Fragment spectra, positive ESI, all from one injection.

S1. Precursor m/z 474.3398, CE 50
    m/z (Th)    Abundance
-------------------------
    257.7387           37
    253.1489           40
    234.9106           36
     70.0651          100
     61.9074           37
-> No confident match or formula. It comes off at 13.9 min.

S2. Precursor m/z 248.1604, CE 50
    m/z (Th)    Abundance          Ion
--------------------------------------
    129.1021            7  C6H13N2O+
     84.0807          100    C5H10N+
-> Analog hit: Lysyl-serine | NCCCCC(N)C(=O)NC(CO)C(=O)O | [M+H]+ | delta +14.0157 | +CH2. Ion C10H22N3O4+, neutral C10H21N3O4. Likely change: one more CH2 (methylated form or homolog). It comes off at 14.8 min.

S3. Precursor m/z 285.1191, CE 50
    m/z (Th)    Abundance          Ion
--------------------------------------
    110.0712          100    C5H8N3+
     93.0447            8    C5H5N2+
     83.0603           10    C4H7N2+
-> Ion C11H17N4O5+, likely [M+H]+ of C11H16N4O5; structure open. Estimated probability 0.98. It comes off at 13.5 min.
Structure candidates for C11H16N4O5 [M+H]+, most likely first: Glutamylhistidine, NC(CCC(=O)O)C(=O)NC(Cc1c[nH]cn1)C(=O)O 23%; something else 77%

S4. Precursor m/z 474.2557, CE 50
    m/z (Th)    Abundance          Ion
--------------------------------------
    244.1648           39 C11H22N3O3+
    147.1127           20 C6H15N2O2+
    130.0862           18  C6H12NO2+
    129.1024           20  C6H13N2O+
    102.0549           11   C4H8NO2+
     85.0355            8
     84.0808           31    C5H10N+
     84.0446            9    C4H6NO+
     74.0601           14    C3H8NO+
     70.0651          100     C4H8N+
-> Ion formula C20H36N5O8+; adduct and structure open. Estimated probability 1.00. It comes off at 13.1 min.

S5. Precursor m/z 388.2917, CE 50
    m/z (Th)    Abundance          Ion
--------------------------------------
    260.1968            5 C12H26N3O3+
    129.1022           17  C6H13N2O+
     84.0807          100    C5H10N+
-> Ion formula C18H38N5O4+; adduct and structure open. Estimated probability 1.00. It comes off at 15.7 min.

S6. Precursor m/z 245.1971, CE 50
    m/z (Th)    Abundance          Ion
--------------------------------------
    129.1020           16  C6H13N2O+
     86.0963           85    C5H12N+
     84.0807          100    C5H10N+
     72.0808            5    C4H10N+
     70.0650           27     C4H8N+
     69.0699            7      C5H9+
     56.0495            5     C3H6N+
-> Ion formula C11H25N4O2+; adduct and structure open. Likely class: Carboxylic acids and derivatives. Estimated probability 0.98. It comes off at 12.2 min.

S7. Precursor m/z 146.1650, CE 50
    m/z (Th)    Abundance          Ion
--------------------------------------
    146.1644            4  precursor
    130.0859            6
    129.1388            7   C7H17N2+
    112.1122           14
    100.0215            9
     84.0807           44
     75.0916            5   C3H11N2+
     72.0807          100 C4H10N+ (piece *CCCCN)
     58.0651            8     C3H8N+
     57.0335            8
-> Neutral formula C7H19N3 ([M+H]+); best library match spermidine, SMILES NCCCCNCCCN. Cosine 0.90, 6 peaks. It comes off at 14.6 min.

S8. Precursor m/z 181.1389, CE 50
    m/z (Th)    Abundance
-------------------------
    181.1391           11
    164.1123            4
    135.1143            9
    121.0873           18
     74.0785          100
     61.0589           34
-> No annotation. It comes off at 13.1 min.

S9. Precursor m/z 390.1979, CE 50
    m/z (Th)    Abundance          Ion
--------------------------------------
    275.1727           18
    254.9118            9
    218.1506           11 C9H20N3O3+
    173.0558           18  C6H9N2O4+
    147.1127           22 C6H15N2O2+
    145.0609           12  C5H9N2O3+
    130.0867           25  C6H12NO2+
    129.1026           31  C6H13N2O+
     84.0806          100    C5H10N+
-> Ion C15H28N5O7+, likely [M+H]+ of C15H27N5O7; structure open. Estimated probability 0.98. It comes off at 13.4 min.

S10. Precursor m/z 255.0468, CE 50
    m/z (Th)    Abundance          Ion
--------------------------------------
    126.0551           39   C6H8NO2+
    114.0961           14
    114.0846           14
    110.0710           33
    108.8579           14
    108.1405           15
     88.0214           22    C3H6NS+
     86.0965           20    C5H12N+
     84.0809          100    C5H10N+
-> Ion C7H15N2O4S2+, likely [M+H]+ of C7H14N2O4S2; structure open. Estimated probability 0.92. It comes off at 12.9 min.
Structure candidates for C7H14N2O4S2 [M+H]+, most likely first: Djenkolic Acid, NC(CSCSCC(N)C(=O)O)C(=O)O 44%; NC(CCSSCC(N)C(=O)O)C(=O)O 7%; something else 49%

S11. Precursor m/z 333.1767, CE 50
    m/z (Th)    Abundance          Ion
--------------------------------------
    316.1539            4
    241.2715            6
    129.1021           81  C6H13N2O+
    112.0867            4   C5H10N3+
     92.0575           11
     91.0542           29      C7H7+
     84.0806          100    C5H10N+
     70.0650            8     C4H8N+
     58.0652           15     C3H8N+
-> Ion C13H25N4O6+, likely [M+H]+ of C13H24N4O6; structure open. Estimated probability 0.84. It comes off at 14.7 min.

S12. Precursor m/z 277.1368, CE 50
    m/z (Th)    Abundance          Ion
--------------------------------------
    277.1371           20  precursor
     85.0839           57
     84.0807          100    C5H10N+
-> Ion C9H22N2NaO6+, likely [M+Na]+ of C9H22N2O6; structure open. This ion alone may not settle the call. Estimated probability 0.91. It comes off at 15.1 min.

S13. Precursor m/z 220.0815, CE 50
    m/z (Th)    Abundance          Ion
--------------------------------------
    174.0766           53  C7H12NO4+
    156.0656           70  C7H10NO3+
    128.0707           59  C6H10NO2+
    110.0602           47    C6H8NO+
     84.0442          100    C4H6NO+
     82.0650          100     C5H8N+
     78.8706           18
-> [M+H]+ of C8H13NO6; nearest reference CC(NC(CCC(=O)O)C(=O)O)C(=O)O, or a close isomer. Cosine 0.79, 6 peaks. It comes off at 12.7 min.

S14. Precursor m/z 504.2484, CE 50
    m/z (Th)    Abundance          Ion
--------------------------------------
    290.1442            7
    247.1111           25
    175.1191           14 C6H15N4O2+
    139.0839            6
    129.1022           31  C6H13N2O+
     86.0965           15    C5H12N+
     84.0806           45    C5H10N+
     84.0441            7    C4H6NO+
     72.0804            6    C4H10N+
     70.0650          100     C4H8N+
-> Ion C21H38N5O7S+, likely [M+H]+ of C21H37N5O7S; structure open. Estimated probability 0.96. It comes off at 12.0 min.

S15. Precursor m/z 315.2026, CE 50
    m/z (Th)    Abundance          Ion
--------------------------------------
    297.7769            7
    218.1504           10
    147.1132           12 C6H15N2O2+
    141.1024           16  C7H13N2O+
    130.0865           17  C6H12NO2+
    129.1025           19  C6H13N2O+
     86.0602            9
     84.0808           22    C5H10N+
     70.0651          100     C4H8N+
-> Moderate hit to alanylprolyllysine, CC(N)C(=O)N1CCCC1C(=O)NC(CCCCN)C(=O)O; C14H26N4O4 as [M+H]+. The formula is firmer than the structure. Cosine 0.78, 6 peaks. It comes off at 12.7 min.

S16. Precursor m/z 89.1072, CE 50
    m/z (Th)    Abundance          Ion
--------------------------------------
     72.0807          100    C4H10N+
-> Ion C4H13N2+, likely [M+H]+ of C4H12N2; structure open. Estimated probability 0.83. It comes off at 14.6 min.
Structure candidates for C4H12N2 [M+H]+, most likely first: Putrescine, NCCCCN 37%; N-Ethylethylenediamine, CCNCCN 6%; 1,1-Dimethylethylenediamine, CN(C)CCN 5%; something else 52%

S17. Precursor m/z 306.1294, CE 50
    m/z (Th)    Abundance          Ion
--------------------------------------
    205.0817           50 C7H13N2O5+
    195.8254           15
    163.0012           13
    159.0764           37 C6H11N2O3+
    151.8438           14
     90.0550           35   C3H8NO2+
     74.0598          100    C3H8NO+
     70.0652           67     C4H8N+
     70.0287           22    C3H4NO+
     56.0495           39     C3H6N+
-> Ion C11H20N3O7+, likely [M+H]+ of C11H19N3O7; structure open. Estimated probability 0.98. It comes off at 12.4 min.

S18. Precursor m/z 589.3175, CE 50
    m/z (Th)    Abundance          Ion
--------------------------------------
    498.4513           13
    306.1454           20
    280.1619          100
    262.1519           39
    238.1332           11  C15H16N3+
    235.1394           23
    180.0624           22
    152.0672           52
    111.8971           13
     70.0648           18     C4H8N+
-> Ion C24H42N10NaO6+, likely [2M+Na]+ of C12H21N5O3; structure open. This ion alone may not settle the call. Estimated probability 0.91. It comes off at 17.1 min.

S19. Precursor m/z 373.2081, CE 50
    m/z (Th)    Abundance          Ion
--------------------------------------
    324.9618            5
    240.1341            5
    227.1010            7
    199.1079           15 C9H15N2O3+
    147.1129           10 C6H15N2O2+
    129.1025           15  C6H13N2O+
    102.0553            5   C4H8NO2+
     84.0807           34    C5H10N+
     84.0445            7    C4H6NO+
     70.0650          100     C4H8N+
-> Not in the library, but it fragments like PyroGlu-Pro-Lys (NCCCCC(NC(=O)C1CCCN1C(=O)C1CCC(=O)N1)C(=O)O) offset by +18.0106 = +H2O. Ion formula C16H29N4O6+. Likely change: water added: a hydrated form, or a less dehydrated ion of the same compound. The scaffold is a hypothesis. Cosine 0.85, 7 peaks. It comes off at 13.3 min.

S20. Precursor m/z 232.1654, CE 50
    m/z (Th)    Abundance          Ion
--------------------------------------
    139.1362            7
     87.0999           28
     86.0965           19    C5H12N+
     84.0807          100    C5H10N+
     73.0841           17
     72.0809           41    C4H10N+
     70.0651           11     C4H8N+
-> Ion formula C10H22N3O3+; adduct and structure open. Estimated probability 0.98. It comes off at 13.8 min.

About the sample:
Source: Escherichia coli
Acquired on: Thermo Orbitrap Exploris 240
Strain: clinical isolate
Treatment: untreated growth control
Time: 2 h
Material: culture supernatant
Run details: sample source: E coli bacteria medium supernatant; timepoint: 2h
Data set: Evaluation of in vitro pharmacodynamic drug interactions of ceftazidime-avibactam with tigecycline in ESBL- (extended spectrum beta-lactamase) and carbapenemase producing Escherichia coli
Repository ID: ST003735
